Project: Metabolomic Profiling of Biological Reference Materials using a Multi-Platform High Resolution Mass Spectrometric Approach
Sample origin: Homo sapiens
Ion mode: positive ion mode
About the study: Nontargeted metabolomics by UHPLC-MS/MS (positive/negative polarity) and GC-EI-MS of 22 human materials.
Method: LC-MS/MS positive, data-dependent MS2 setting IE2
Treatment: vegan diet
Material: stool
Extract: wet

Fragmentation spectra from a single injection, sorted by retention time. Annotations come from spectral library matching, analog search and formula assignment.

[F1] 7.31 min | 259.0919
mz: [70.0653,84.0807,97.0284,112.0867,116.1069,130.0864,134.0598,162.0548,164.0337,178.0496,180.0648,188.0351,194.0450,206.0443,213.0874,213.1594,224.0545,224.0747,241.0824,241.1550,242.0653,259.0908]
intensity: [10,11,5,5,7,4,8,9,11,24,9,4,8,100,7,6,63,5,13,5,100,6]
ann: ["C4H8N+","C5H10N+","C5H5O2+",null,null,"C6H12NO2+","C8H8NO+","C9H8NO2+ (CH7NO4 lost)","C8H6NO3+ (C2H9NO3 lost)","C9H8NO3+ (CH7NO3 lost)","C9H10NO3+ (CH5NO3 lost)",null,"C9H8NO4+ (CH7NO2 lost)","C10H8NO4+ (2 H2O + NH3 lost)","C9H13N2O4+ (CH2O2 lost)",null,"C10H10NO5+ (H2O + NH3 lost)",null,"C10H13N2O5+ (H2O lost)",null,"C10H12NO6+ (NH3 lost)","precursor"]
Best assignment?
The ion is C10H15N2O6+. Estimated probability 1.00.
Chance of each structure for C10H11NO6 [M+NH4]+: O=C(O)c1cccc(O)c1NC(CO)C(=O)O (in silico): 0.16; something else: 0.84

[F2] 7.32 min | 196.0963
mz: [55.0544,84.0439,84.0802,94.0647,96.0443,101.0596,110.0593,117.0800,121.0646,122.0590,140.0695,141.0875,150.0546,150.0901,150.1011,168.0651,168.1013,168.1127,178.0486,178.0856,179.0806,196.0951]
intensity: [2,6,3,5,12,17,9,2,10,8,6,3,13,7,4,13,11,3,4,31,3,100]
ann: ["C4H7+","C4H6NO+","C5H10N+","C6H8N+","C5H6NO+","C5H9O2+ (C5H5NO lost)","C6H8NO+ (C4H6O2 lost)",null,"C8H9O+ (C2H5NO2 lost)","C7H8NO+ (C3H6O2 lost)","C7H10NO2+ (C3H4O lost)",null,"C8H8NO2+ (C2H6O lost)",null,null,"C8H10NO3+ (C2H4 lost)","C9H14NO2+ (CO lost)",null,null,"C10H12NO2+ (H2O lost)",null,"precursor"]
Annotation?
The ion is C10H14NO3+. Estimated probability 0.98.
Chance of each structure for C10H15NO4 [M+H-H2O]+: 2-[(2-methylpropan-2-yl)oxycarbonylamino]pent-4-ynoic acid, C#CCC(NC(=O)OC(C)(C)C)C(=O)O: 0.09; C#CCCCC(=O)NC(C(=O)O)C(C)O (in silico): 0.04; something else: 0.87

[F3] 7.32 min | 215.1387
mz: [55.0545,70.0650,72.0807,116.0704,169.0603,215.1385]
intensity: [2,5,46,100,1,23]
ann: ["C4H7+","C4H8N+ pyrrolinium (proline/pyrrolidine immonium)","C4H10N+ valine immonium","C5H10NO2+ (piece *N1CCCC1C(=O)O)",null,"precursor"]
What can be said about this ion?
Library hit: Valylproline; C10H18N2O3; [M+H]+; CC(C)C(N)C(=O)N1CCCC1C(=O)O.

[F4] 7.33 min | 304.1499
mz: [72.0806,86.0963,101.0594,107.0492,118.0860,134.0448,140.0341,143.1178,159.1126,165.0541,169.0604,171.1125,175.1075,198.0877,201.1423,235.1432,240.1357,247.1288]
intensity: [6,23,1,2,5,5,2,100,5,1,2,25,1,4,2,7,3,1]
ann: ["C4H10N+","C5H12N+",null,null,"C5H12NO2+","C4H8NO4+",null,"C7H15N2O+","C7H15N2O2+",null,null,"C8H15N2O2+",null,"C8H12N3O3+",null,null,null,null]
Annotation?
C12H22N3O6+; most likely C12H21N3O6 as [M+H]+. No structure assigned. Estimated probability 0.94.
Chance of each structure for C12H21N3O6 [M+H]+: Gly-Ile-Asp, CCC(C)C(NC(=O)CN)C(=O)NC(CC(=O)O)C(=O)O: 0.25; Gly-Leu-Asp, CC(C)CC(NC(=O)CN)C(=O)NC(CC(=O)O)C(=O)O: 0.08; something else: 0.67

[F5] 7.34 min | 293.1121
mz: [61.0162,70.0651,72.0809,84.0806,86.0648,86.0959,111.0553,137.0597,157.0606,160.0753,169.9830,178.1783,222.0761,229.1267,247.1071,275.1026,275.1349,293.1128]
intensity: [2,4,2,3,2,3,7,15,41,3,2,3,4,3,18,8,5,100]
ann: [null,"C4H8N+","C4H10N+","C5H10N+",null,"C5H12N+","C5H7N2O+","C8H9O2+","C6H9N2O3+","C10H10NO+",null,null,"C11H12NO4+ (C3H5NO lost)",null,"C13H15N2O3+ (CH2O2 lost)","C14H15N2O4+ (H2O lost)",null,"precursor"]
What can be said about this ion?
The ion is C14H17N2O5+. Estimated probability 0.98.

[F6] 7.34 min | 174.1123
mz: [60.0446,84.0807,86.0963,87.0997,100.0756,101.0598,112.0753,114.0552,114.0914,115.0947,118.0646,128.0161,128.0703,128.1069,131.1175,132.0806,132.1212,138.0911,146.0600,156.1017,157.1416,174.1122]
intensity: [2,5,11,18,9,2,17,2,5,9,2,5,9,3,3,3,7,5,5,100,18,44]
ann: [null,"C5H10N+ (C3H6O3 lost)","C5H12N+ (C3H4O3 lost)",null,"C5H10NO+ (C3H6O2 lost)",null,"C6H10NO+ (C2H6O2 lost)",null,"C6H12NO+ (C2H4O2 lost)",null,null,null,"C6H10NO2+ (C2H6O lost)",null,null,null,null,"C8H12NO+ (2 H2O lost)",null,"C8H14NO2+ (H2O lost)",null,"precursor"]
What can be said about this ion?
The ion is C8H16NO3+. Estimated probability 1.00.

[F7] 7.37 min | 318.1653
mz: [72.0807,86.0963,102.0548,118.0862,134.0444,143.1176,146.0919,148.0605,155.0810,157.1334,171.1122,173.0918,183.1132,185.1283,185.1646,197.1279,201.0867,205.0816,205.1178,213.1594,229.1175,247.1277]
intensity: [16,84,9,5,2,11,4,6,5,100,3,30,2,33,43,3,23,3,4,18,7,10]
ann: ["C4H10N+","C5H12N+","C4H8NO2+","C5H12NO2+",null,"C7H15N2O+","C5H12N3O2+","C5H10NO4+","C7H11N2O2+","C8H17N2O+",null,"C7H13N2O3+",null,"C9H17N2O2+","C10H21N2O+",null,"C8H13N2O4+",null,null,"C11H21N2O2+","C10H17N2O4+ (C3H7NO2 lost)","C10H19N2O5+ (C3H5NO lost)"]
Identity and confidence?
C13H24N3O6+; most likely C13H23N3O6 as [M+H]+. No structure assigned. Class: Polypeptides. Estimated probability 0.96.

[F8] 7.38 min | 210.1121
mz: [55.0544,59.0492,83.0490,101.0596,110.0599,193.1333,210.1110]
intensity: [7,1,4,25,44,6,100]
ann: ["C4H7+",null,"C5H7O+","C5H9O2+","C6H8NO+",null,"precursor"]
What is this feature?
The ion is C11H16NO3+. Estimated probability 0.99.

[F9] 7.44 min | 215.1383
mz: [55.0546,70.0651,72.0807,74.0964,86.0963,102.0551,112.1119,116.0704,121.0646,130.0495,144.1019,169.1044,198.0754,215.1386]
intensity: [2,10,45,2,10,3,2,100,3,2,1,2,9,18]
ann: ["C4H7+","C4H8N+ pyrrolinium (proline/pyrrolidine immonium)","C4H10N+ valine immonium",null,"C5H12N+",null,null,"C5H10NO2+ (piece *N1CCCC1C(=O)O)",null,null,null,null,null,"precursor"]
Best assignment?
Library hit: Valylproline; C10H18N2O3; [M+H]+; CC(C)C(N)C(=O)N1CCCC1C(=O)O.

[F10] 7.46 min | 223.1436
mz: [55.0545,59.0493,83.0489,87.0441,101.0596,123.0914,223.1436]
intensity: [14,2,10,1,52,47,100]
ann: ["C4H7+","C3H7O+","C5H7O+",null,"C5H9O2+","C7H11N2+","precursor"]
What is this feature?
Ion formula probably C12H19N2O2+. Estimated probability 0.84.

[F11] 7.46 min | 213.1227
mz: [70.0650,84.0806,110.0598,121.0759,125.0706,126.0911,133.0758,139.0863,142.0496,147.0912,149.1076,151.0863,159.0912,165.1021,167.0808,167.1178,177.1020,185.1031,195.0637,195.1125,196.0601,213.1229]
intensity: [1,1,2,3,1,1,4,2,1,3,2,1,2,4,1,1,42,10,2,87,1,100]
ann: [null,null,null,null,null,null,"C8H9N2+ (C2H8O3 lost)",null,null,null,null,null,null,"C9H13N2O+ (CH4O2 lost)",null,null,"C10H13N2O+ (2 H2O lost)",null,null,"C10H15N2O2+ (H2O lost)",null,"precursor"]
Annotation?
C10H17N2O3+; most likely C10H16N2O3 as [M+H]+. No structure assigned. Class: Diazines. Estimated probability 0.98.
Chance of each structure for C10H16N2O3 [M+H]+: OCCc1cnc(CCO)c(CCO)n1 (in silico): 0.15; CC(O)c1nc(CCO)cnc1CCO (in silico): 0.03; something else: 0.82

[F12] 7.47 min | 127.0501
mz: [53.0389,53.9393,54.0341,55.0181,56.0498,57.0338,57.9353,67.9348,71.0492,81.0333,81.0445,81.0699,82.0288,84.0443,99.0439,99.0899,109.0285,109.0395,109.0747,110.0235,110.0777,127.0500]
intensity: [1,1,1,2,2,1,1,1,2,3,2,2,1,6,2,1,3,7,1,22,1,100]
ann: [null,null,"C3H4N+ (C2H3NO2 lost)",null,"C3H6N+ (C2HNO2 lost)",null,null,null,null,null,"C4H5N2+ (CH2O2 lost)",null,"C4H4NO+ (CH3NO lost)","C4H6NO+ (HNCO lost)",null,null,null,"C5H5N2O+ (H2O lost)",null,"C5H4NO2+ (NH3 lost)",null,"precursor"]
Identity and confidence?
[M+H]+ of C5H6N2O2. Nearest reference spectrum Thymine, Oc1nc(O)ncc1C; the fit is partial, so an isomer is as likely. Belongs to Diazines.

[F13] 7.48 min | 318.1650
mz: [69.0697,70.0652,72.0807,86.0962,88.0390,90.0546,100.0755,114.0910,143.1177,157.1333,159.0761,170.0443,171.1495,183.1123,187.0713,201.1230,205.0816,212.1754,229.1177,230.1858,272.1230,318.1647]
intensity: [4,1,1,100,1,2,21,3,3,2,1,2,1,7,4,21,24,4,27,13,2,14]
ann: ["C5H9+",null,null,"C5H12N+",null,null,"C5H10NO+",null,null,null,null,null,null,"C9H15N2O2+",null,"C9H17N2O3+","C7H13N2O5+",null,"C10H17N2O4+ (C3H7NO2 lost)","C11H24N3O2+ (C2O4 lost)",null,"precursor"]
Identity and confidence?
C13H24N3O6+; most likely C13H23N3O6 as [M+H]+. No structure assigned. Class: Polypeptides. Estimated probability 0.97.
Chance of each structure for C13H23N3O6 [M+H]+: Ile-Asp-Ala, CCC(C)C(N)C(=O)NC(CC(=O)O)C(=O)NC(C)C(=O)O: 0.43; Leu-Asp-Ala, CC(C)CC(N)C(=O)NC(CC(=O)O)C(=O)NC(C)C(=O)O: 0.09; something else: 0.48

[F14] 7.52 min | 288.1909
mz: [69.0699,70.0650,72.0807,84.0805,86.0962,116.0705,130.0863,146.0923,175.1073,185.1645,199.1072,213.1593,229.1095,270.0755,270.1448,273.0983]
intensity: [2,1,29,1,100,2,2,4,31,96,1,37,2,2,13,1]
ann: [null,null,"C4H10N+",null,"C5H12N+",null,null,"C5H12N3O2+","C7H15N2O3+","C10H21N2O+",null,"C11H21N2O2+ (C2H5NO2 lost)",null,null,null,null]
What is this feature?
C13H26N3O4+; most likely C13H25N3O4 as [M+H]+. No structure assigned. Class: Polypeptides. Estimated probability 0.98.
Chance of each structure for C13H25N3O4 [M+H]+: Ile-Val-Gly, CCC(C)C(N)C(=O)NC(C(=O)NCC(=O)O)C(C)C: 0.43; Val-Ile-Gly, CCC(C)C(NC(=O)C(N)C(C)C)C(=O)NCC(=O)O: 0.04; something else: 0.53

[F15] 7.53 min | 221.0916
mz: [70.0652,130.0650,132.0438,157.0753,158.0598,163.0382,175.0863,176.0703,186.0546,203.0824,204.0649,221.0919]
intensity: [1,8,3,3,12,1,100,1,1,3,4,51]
ann: [null,"C9H8N+ (C2H5NO3 lost)",null,null,"C10H8NO+ (CH5NO2 lost)",null,"C10H11N2O+ (CH2O2 lost)",null,null,null,"C11H10NO3+ (NH3 lost)","precursor"]
What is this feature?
C11H13N2O3+; most likely C11H12N2O3 as [M+H]+. No structure assigned. Estimated probability 0.97.
Chance of each structure for C11H12N2O3 [M+H]+: Oxindolylalanine, NC(CC1C(=O)Nc2ccccc21)C(=O)O: 0.59; O=C(O)C1CC2c3ccccc3NOC2N1: 0.04; 2-(3-amino-2-oxo-3,4-dihydro-1H-quinolin-4-yl)acetic acid, NC1C(=O)Nc2ccccc2C1CC(=O)O: 0.04; O=C(O)C1CC2(O)c3ccccc3NC2N1: 0.03; something else: 0.30

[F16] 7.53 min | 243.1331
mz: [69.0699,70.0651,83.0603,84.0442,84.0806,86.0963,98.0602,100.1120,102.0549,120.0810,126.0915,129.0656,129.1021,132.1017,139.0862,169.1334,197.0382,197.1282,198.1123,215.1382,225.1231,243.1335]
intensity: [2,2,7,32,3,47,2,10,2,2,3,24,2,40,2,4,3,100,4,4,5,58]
ann: [null,null,"C4H7N2+","C4H6NO+",null,"C5H12N+",null,"C6H14N+",null,null,null,"C5H9N2O2+",null,"C6H14NO2+",null,null,null,"C10H17N2O2+ (CH2O2 lost)",null,null,"C11H17N2O3+ (H2O lost)","precursor"]
Which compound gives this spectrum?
C11H19N2O4+; most likely C11H18N2O4 as [M+H]+. No structure assigned. Class: Carboxylic acids and derivatives. Estimated probability 0.82.
Chance of each structure for C11H18N2O4 [M+H]+: 3-(5-butan-2-yl-3,6-dioxopiperazin-2-yl)propanoic acid, CCC(C)C1NC(=O)C(CCC(=O)O)NC1=O: 0.04; PyroglutamylIsoleucine, CCC(C)C(NC(=O)C1CCC(=O)N1)C(=O)O: 0.04; Pyroglutamylleucine, CC(C)CC(NC(=O)C1CCC(=O)N1)C(=O)O: 0.04; something else: 0.88

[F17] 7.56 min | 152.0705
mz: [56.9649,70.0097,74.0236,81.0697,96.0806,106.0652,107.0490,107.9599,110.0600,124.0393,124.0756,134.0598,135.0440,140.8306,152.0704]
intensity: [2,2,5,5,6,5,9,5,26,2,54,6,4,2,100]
ann: [null,null,"C2H4NO2+ (C6H6 lost)","C6H9+ (C2HNO2 lost)","C6H10N+ (C2O2 lost)","C7H8N+ (CH2O2 lost)","C7H7O+ (CH3NO lost)",null,"C6H8NO+ (C2H2O lost)","C6H6NO2+ (C2H4 lost)","C7H10NO+ (CO lost)","C8H8NO+ (H2O lost)","C8H7O2+ (NH3 lost)",null,"precursor"]
Identity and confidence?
The ion is C8H10NO2+. Estimated probability 1.00.

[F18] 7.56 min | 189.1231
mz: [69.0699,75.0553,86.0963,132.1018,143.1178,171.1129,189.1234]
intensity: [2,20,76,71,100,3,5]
ann: [null,"C2H7N2O+","C5H12N+","C6H14NO2+ (C2H3NO lost)","C7H15N2O+ (CH2O2 lost)",null,"precursor"]
What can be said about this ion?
C8H17N2O3+; most likely C8H16N2O3 as [M+H]+. No structure assigned. Class: Carboxylic acids and derivatives. Estimated probability 0.97.
Chance of each structure for C8H16N2O3 [M+H]+: Gly-Ile, CCC(C)C(NC(=O)CN)C(=O)O: 0.15; Gly-Leu, CC(C)CC(NC(=O)CN)C(=O)O: 0.12; something else: 0.73

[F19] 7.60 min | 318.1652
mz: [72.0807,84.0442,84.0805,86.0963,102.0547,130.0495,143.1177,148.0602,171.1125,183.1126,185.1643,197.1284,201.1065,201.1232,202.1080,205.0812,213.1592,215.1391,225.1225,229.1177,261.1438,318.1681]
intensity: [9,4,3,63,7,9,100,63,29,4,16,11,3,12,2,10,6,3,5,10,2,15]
ann: ["C4H10N+","C4H6NO+",null,"C5H12N+","C4H8NO2+","C5H8NO3+","C7H15N2O+","C5H10NO4+","C8H15N2O2+",null,"C10H21N2O+","C10H17N2O2+",null,"C9H17N2O3+",null,"C7H13N2O5+","C11H21N2O2+",null,"C11H17N2O3+ (C2H7NO3 lost)","C10H17N2O4+ (C3H7NO2 lost)",null,"precursor"]
Identity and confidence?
C13H24N3O6+; most likely C13H23N3O6 as [M+H]+. No structure assigned. Estimated probability 0.95.

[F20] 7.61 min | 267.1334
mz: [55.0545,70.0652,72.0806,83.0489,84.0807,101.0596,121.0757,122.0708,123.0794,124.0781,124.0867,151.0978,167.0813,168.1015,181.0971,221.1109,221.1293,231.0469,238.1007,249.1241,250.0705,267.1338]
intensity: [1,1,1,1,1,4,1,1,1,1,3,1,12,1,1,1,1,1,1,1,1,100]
ann: ["C4H7+","C4H8N+","C4H10N+","C5H7O+","C5H10N+","C5H9O2+","C7H9N2+",null,"C8H11O+",null,null,null,"C8H11N2O2+","C9H14NO2+ (C4H5NO2 lost)","C9H13N2O2+ (C4H6O2 lost)",null,null,null,null,null,null,"precursor"]
Identity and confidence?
The ion is C13H19N2O4+. This ion alone may not settle the call. Estimated probability 0.97.
